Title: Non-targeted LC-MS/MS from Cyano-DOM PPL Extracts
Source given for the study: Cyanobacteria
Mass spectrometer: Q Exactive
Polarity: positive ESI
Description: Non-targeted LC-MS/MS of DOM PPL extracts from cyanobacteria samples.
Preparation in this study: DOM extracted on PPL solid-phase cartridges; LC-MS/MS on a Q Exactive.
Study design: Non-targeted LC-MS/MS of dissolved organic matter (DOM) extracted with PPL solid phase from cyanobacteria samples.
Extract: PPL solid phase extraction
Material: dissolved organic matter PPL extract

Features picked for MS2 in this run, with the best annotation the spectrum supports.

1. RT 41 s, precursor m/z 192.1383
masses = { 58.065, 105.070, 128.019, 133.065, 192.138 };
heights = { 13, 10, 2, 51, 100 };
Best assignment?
Composition C12H18NO+; not identified further. (p = 0.91).
Annotated peaks: m/z 58.065 C3H8N+ | m/z 105.070 C8H9+ (loss of C4H9NO) | m/z 133.065 C9H9O+ (loss of C3H9N) | m/z 192.138 precursor
Candidates for C12H18NO [M]+, with the chance of each: (4-acetylphenyl)methyl-trimethylazanium, CC(=O)c1ccc(C[N+](C)(C)C)cc1, p=0.30 | not listed, p=0.70

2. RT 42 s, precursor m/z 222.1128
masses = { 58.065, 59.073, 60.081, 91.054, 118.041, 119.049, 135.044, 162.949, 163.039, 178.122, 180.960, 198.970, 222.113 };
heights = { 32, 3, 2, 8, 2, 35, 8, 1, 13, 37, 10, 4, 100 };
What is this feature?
Composition C12H16NO3+; not identified further. (p = 1.00).
Annotated peaks: m/z 58.065 C3H8N+ | m/z 60.081 C3H10N+ | m/z 91.054 C7H7+ | m/z 119.049 C8H7O+ | m/z 135.044 C8H7O2+ (loss of C4H9NO) | m/z 163.039 C9H7O3+ (loss of C3H9N) | m/z 178.122 C11H16NO+ (loss of CO2) | m/z 222.113 precursor
Candidates for C12H16NO3 [M]+, with the chance of each: C[N+](C)(C)CC(=O)c1ccc(C(=O)O)cc1 (in silico), p=0.09 | C[N+](C)(C)C(C(=O)O)C(=O)c1ccccc1 (in silico), p=0.07 | not listed, p=0.84

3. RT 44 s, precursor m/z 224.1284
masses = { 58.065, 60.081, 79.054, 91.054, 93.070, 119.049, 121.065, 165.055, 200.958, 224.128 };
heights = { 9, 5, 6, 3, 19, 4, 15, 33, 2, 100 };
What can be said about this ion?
Composition C12H18NO3+; not identified further. (p = 1.00).
Annotated peaks: m/z 58.065 C3H8N+ | m/z 60.081 C3H10N+ | m/z 79.054 C6H7+ | m/z 91.054 C7H7+ | m/z 93.070 C7H9+ | m/z 119.049 C8H7O+ | m/z 121.065 C8H9O+ | m/z 165.055 C9H9O3+ (loss of C3H9N) | m/z 224.128 precursor
Candidates for C12H18NO3 [M]+, with the chance of each: tyrosine betaine, C[N+](C)(C)C(Cc1ccc(O)cc1)C(=O)O, p=0.10 | C[N+](C)(C)CC(OC(=O)O)c1ccccc1 (in silico), p=0.05 | not listed, p=0.85

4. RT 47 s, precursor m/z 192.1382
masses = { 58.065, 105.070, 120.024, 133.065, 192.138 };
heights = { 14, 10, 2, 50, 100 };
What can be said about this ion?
Composition C12H18NO+; not identified further. (p = 0.91).
Annotated peaks: m/z 58.065 C3H8N+ | m/z 105.070 C8H9+ (loss of C4H9NO) | m/z 133.065 C9H9O+ (loss of C3H9N) | m/z 192.138 precursor
Candidates for C12H18NO [M]+, with the chance of each: (4-acetylphenyl)methyl-trimethylazanium, CC(=O)c1ccc(C[N+](C)(C)C)cc1, p=0.30 | not listed, p=0.70

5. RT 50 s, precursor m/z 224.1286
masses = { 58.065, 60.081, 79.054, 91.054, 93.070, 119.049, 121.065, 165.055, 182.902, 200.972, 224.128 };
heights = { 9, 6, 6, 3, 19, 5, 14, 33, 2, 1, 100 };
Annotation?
Composition C12H18NO3+; not identified further. (p = 1.00).
Annotated peaks: m/z 58.065 C3H8N+ | m/z 60.081 C3H10N+ | m/z 79.054 C6H7+ | m/z 91.054 C7H7+ | m/z 93.070 C7H9+ | m/z 119.049 C8H7O+ | m/z 121.065 C8H9O+ | m/z 165.055 C9H9O3+ (loss of C3H9N) | m/z 224.128 precursor
Candidates for C12H18NO3 [M]+, with the chance of each: tyrosine betaine, C[N+](C)(C)C(Cc1ccc(O)cc1)C(=O)O, p=0.10 | C[N+](C)(C)CC(OC(=O)O)c1ccccc1 (in silico), p=0.05 | not listed, p=0.85

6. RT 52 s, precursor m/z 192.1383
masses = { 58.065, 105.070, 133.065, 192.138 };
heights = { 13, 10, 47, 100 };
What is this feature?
Composition C12H18NO+; not identified further. (p = 0.91).
Annotated peaks: m/z 58.065 C3H8N+ | m/z 105.070 C8H9+ (loss of C4H9NO) | m/z 133.065 C9H9O+ (loss of C3H9N) | m/z 192.138 precursor
Candidates for C12H18NO [M]+, with the chance of each: (4-acetylphenyl)methyl-trimethylazanium, CC(=O)c1ccc(C[N+](C)(C)C)cc1, p=0.30 | not listed, p=0.70

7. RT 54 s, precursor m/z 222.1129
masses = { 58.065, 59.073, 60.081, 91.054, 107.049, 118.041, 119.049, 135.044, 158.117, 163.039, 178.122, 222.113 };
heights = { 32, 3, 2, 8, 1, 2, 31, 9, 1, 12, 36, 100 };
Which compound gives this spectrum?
Composition C12H16NO3+; not identified further. (p = 1.00).
Annotated peaks: m/z 58.065 C3H8N+ | m/z 60.081 C3H10N+ | m/z 91.054 C7H7+ | m/z 119.049 C8H7O+ | m/z 135.044 C8H7O2+ (loss of C4H9NO) | m/z 163.039 C9H7O3+ (loss of C3H9N) | m/z 178.122 C11H16NO+ (loss of CO2) | m/z 222.113 precursor
Candidates for C12H16NO3 [M]+, with the chance of each: C[N+](C)(C)CC(=O)c1ccc(C(=O)O)cc1 (in silico), p=0.09 | C[N+](C)(C)C(C(=O)O)C(=O)c1ccccc1 (in silico), p=0.07 | not listed, p=0.84

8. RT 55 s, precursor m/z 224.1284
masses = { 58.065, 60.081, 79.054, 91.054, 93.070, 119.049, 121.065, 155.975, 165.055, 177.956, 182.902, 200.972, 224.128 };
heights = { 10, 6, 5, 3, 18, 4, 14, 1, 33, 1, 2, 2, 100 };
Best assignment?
Composition C12H18NO3+; not identified further. (p = 1.00).
Annotated peaks: m/z 58.065 C3H8N+ | m/z 60.081 C3H10N+ | m/z 79.054 C6H7+ | m/z 91.054 C7H7+ | m/z 93.070 C7H9+ | m/z 119.049 C8H7O+ | m/z 121.065 C8H9O+ | m/z 165.055 C9H9O3+ (loss of C3H9N) | m/z 224.128 precursor
Candidates for C12H18NO3 [M]+, with the chance of each: tyrosine betaine, C[N+](C)(C)C(Cc1ccc(O)cc1)C(=O)O, p=0.10 | C[N+](C)(C)CC(OC(=O)O)c1ccccc1 (in silico), p=0.05 | not listed, p=0.85

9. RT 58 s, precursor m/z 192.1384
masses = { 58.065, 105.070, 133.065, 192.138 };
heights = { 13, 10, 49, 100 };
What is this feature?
Composition C12H18NO+; not identified further. (p = 0.91).
Annotated peaks: m/z 58.065 C3H8N+ | m/z 105.070 C8H9+ (loss of C4H9NO) | m/z 133.065 C9H9O+ (loss of C3H9N) | m/z 192.138 precursor
Candidates for C12H18NO [M]+, with the chance of each: (4-acetylphenyl)methyl-trimethylazanium, CC(=O)c1ccc(C[N+](C)(C)C)cc1, p=0.30 | not listed, p=0.70

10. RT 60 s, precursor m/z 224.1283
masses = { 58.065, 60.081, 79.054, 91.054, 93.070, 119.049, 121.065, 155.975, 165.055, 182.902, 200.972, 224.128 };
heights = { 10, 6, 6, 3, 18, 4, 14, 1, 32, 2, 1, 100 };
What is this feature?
Composition C12H18NO3+; not identified further. (p = 1.00).
Annotated peaks: m/z 58.065 C3H8N+ | m/z 60.081 C3H10N+ | m/z 79.054 C6H7+ | m/z 91.054 C7H7+ | m/z 93.070 C7H9+ | m/z 119.049 C8H7O+ | m/z 121.065 C8H9O+ | m/z 165.055 C9H9O3+ (loss of C3H9N) | m/z 224.128 precursor
Candidates for C12H18NO3 [M]+, with the chance of each: tyrosine betaine, C[N+](C)(C)C(Cc1ccc(O)cc1)C(=O)O, p=0.10 | C[N+](C)(C)CC(OC(=O)O)c1ccccc1 (in silico), p=0.05 | not listed, p=0.85

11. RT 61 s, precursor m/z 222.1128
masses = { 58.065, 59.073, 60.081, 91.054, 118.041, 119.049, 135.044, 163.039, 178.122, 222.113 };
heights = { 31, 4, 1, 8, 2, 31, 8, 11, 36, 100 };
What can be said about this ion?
Composition C12H16NO3+; not identified further. (p = 1.00).
Annotated peaks: m/z 58.065 C3H8N+ | m/z 91.054 C7H7+ | m/z 119.049 C8H7O+ | m/z 135.044 C8H7O2+ (loss of C4H9NO) | m/z 163.039 C9H7O3+ (loss of C3H9N) | m/z 178.122 C11H16NO+ (loss of CO2) | m/z 222.113 precursor
Candidates for C12H16NO3 [M]+, with the chance of each: C[N+](C)(C)CC(=O)c1ccc(C(=O)O)cc1 (in silico), p=0.09 | C[N+](C)(C)C(C(=O)O)C(=O)c1ccccc1 (in silico), p=0.07 | not listed, p=0.84

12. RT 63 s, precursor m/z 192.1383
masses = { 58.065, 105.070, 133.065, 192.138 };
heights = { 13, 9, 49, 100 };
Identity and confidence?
Composition C12H18NO+; not identified further. (p = 0.91).
Annotated peaks: m/z 58.065 C3H8N+ | m/z 105.070 C8H9+ (loss of C4H9NO) | m/z 133.065 C9H9O+ (loss of C3H9N) | m/z 192.138 precursor
Candidates for C12H18NO [M]+, with the chance of each: (4-acetylphenyl)methyl-trimethylazanium, CC(=O)c1ccc(C[N+](C)(C)C)cc1, p=0.30 | not listed, p=0.70

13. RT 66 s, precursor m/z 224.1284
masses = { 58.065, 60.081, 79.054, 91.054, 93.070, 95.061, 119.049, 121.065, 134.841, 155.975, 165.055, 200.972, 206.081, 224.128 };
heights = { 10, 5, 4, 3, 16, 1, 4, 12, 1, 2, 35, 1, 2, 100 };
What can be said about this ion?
Composition C12H18NO3+; not identified further. (p = 1.00).
Annotated peaks: m/z 58.065 C3H8N+ | m/z 60.081 C3H10N+ | m/z 79.054 C6H7+ | m/z 91.054 C7H7+ | m/z 93.070 C7H9+ | m/z 119.049 C8H7O+ | m/z 121.065 C8H9O+ | m/z 165.055 C9H9O3+ (loss of C3H9N) | m/z 224.128 precursor
Candidates for C12H18NO3 [M]+, with the chance of each: tyrosine betaine, C[N+](C)(C)C(Cc1ccc(O)cc1)C(=O)O, p=0.10 | C[N+](C)(C)CC(OC(=O)O)c1ccccc1 (in silico), p=0.05 | not listed, p=0.85

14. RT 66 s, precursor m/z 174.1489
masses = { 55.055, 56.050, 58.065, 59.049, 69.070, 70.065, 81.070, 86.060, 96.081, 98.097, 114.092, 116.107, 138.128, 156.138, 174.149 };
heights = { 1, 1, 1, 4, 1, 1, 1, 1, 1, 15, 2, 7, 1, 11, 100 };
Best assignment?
Composition C9H20NO2+; not identified further. (p = 1.00).
Annotated peaks: m/z 55.055 C4H7+ | m/z 56.050 C3H6N+ | m/z 58.065 C3H8N+ | m/z 59.049 C3H7O+ | m/z 69.070 C5H9+ | m/z 70.065 C4H8N+ | m/z 81.070 C6H9+ (loss of C3H11NO2) | m/z 86.060 C4H8NO+ (loss of C5H12O) | m/z 96.081 C6H10N+ (loss of C3H10O2) | m/z 98.097 C6H12N+ (loss of C3H8O2) | m/z 114.092 C6H12NO+ (loss of C3H8O) | m/z 116.107 C6H14NO+ (loss of C3H6O) | m/z 138.128 C9H16N+ (loss of 2 H2O) | m/z 156.138 C9H18NO+ (loss of H2O) | m/z 174.149 precursor

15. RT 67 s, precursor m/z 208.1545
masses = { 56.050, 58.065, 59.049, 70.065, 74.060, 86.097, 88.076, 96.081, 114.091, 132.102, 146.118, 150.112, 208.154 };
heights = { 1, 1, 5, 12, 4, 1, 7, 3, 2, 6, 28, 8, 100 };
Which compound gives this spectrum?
Composition C9H22NO4+; not identified further. (p = 1.00).
Annotated peaks: m/z 59.049 C3H7O+ | m/z 70.065 C4H8N+ | m/z 74.060 C3H8NO+ | m/z 88.076 C4H10NO+ | m/z 96.081 C6H10N+ | m/z 114.091 C6H12NO+ (loss of C3H10O3) | m/z 132.102 C6H14NO2+ (loss of C3H8O2) | m/z 146.118 C7H16NO2+ (loss of C2H6O2) | m/z 150.112 C6H16NO3+ (loss of C3H6O) | m/z 208.154 precursor
Candidates for C9H22NO4 [M]+, with the chance of each: tris(2-hydroxyethyl)-(2-hydroxypropyl)azanium, CC(O)C[N+](CCO)(CCO)CCO, p=0.19 | not listed, p=0.81

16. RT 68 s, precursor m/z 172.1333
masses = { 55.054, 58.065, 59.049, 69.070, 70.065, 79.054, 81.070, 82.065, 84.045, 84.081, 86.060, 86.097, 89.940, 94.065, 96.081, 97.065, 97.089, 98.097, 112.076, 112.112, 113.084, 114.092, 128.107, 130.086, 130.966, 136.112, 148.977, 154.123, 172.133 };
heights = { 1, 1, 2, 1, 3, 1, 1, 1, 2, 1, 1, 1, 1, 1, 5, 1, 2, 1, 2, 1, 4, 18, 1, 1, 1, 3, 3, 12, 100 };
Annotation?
Composition C9H18NO2+; not identified further. (p = 0.99).
Annotated peaks: m/z 58.065 C3H8N+ | m/z 59.049 C3H7O+ | m/z 70.065 C4H8N+ | m/z 81.070 C6H9+ (loss of C3H9NO2) | m/z 82.065 C5H8N+ (loss of C4H10O2) | m/z 84.045 C4H6NO+ (loss of C5H12O) | m/z 86.060 C4H8NO+ (loss of C5H10O) | m/z 94.065 C6H8N+ (loss of C3H10O2) | m/z 96.081 C6H10N+ (loss of C3H8O2) | m/z 112.076 C6H10NO+ (loss of C3H8O) | m/z 112.112 C7H14N+ (loss of C2H4O2) | m/z 114.092 C6H12NO+ (loss of C3H6O) | m/z 128.107 C7H14NO+ (loss of C2H4O) | m/z 130.086 C6H12NO2+ (loss of C3H6) | m/z 136.112 C9H14N+ (loss of 2 H2O) | m/z 154.123 C9H16NO+ (loss of H2O) | m/z 172.133 precursor

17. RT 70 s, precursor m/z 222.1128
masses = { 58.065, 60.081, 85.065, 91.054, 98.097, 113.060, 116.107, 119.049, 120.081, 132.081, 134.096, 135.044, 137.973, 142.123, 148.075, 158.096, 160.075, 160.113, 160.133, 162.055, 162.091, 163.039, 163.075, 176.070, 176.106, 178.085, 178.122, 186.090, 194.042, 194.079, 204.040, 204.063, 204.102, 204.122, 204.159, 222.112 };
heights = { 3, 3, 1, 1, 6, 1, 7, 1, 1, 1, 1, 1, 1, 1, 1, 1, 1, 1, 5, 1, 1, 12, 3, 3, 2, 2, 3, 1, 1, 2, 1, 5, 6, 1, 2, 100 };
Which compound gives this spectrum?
Ion C12H16NO3+, likely [M+H]+ of C12H15NO3; structure open. (p = 0.72).
Annotated peaks: m/z 58.065 C3H8N+ | m/z 60.081 C3H10N+ | m/z 85.065 C5H9O+ | m/z 91.054 C7H7+ | m/z 98.097 C6H12N+ | m/z 113.060 C6H9O2+ | m/z 119.049 C8H7O+ | m/z 120.081 C8H10N+ | m/z 132.081 C9H10N+ (loss of C3H6O3) | m/z 134.096 C9H12N+ (loss of C3H4O3) | m/z 135.044 C8H7O2+ (loss of C4H9NO) | m/z 148.075 C9H10NO+ (loss of C3H6O2) | m/z 158.096 C11H12N+ (loss of CH2O2 + H2O) | m/z 160.075 C10H10NO+ (loss of C2H6O2) | m/z 160.113 C11H14N+ (loss of CH2O3) | m/z 162.055 C9H8NO2+ (loss of C3H8O) | m/z 162.091 C10H12NO+ (loss of C2H4O2) | m/z 163.039 C9H7O3+ (loss of C3H9N) | m/z 163.075 C10H11O2+ (loss of C2H5NO) | m/z 176.070 C10H10NO2+ (loss of C2H6O) | m/z 176.106 C11H14NO+ (loss of CH2O2) | m/z 178.085 C10H12NO2+ (loss of C2H4O) | m/z 178.122 C11H16NO+ (loss of CO2) | m/z 186.090 C12H12NO+ (loss of 2 H2O) | m/z 204.102 C12H14NO2+ (loss of H2O) | m/z 222.112 precursor

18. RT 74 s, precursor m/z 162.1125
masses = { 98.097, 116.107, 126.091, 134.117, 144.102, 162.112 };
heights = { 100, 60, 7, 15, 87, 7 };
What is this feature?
Composition C7H16NO3+; not identified further. Class: Carboxylic acids and derivatives. (p = 1.00).
Annotated peaks: m/z 98.097 C6H12N+ (loss of CH2O2 + H2O) | m/z 116.107 C6H14NO+ (loss of CH2O2) | m/z 126.091 C7H12NO+ (loss of 2 H2O) | m/z 134.117 C6H16NO2+ (loss of CO) | m/z 144.102 C7H14NO2+ (loss of H2O) | m/z 162.112 precursor
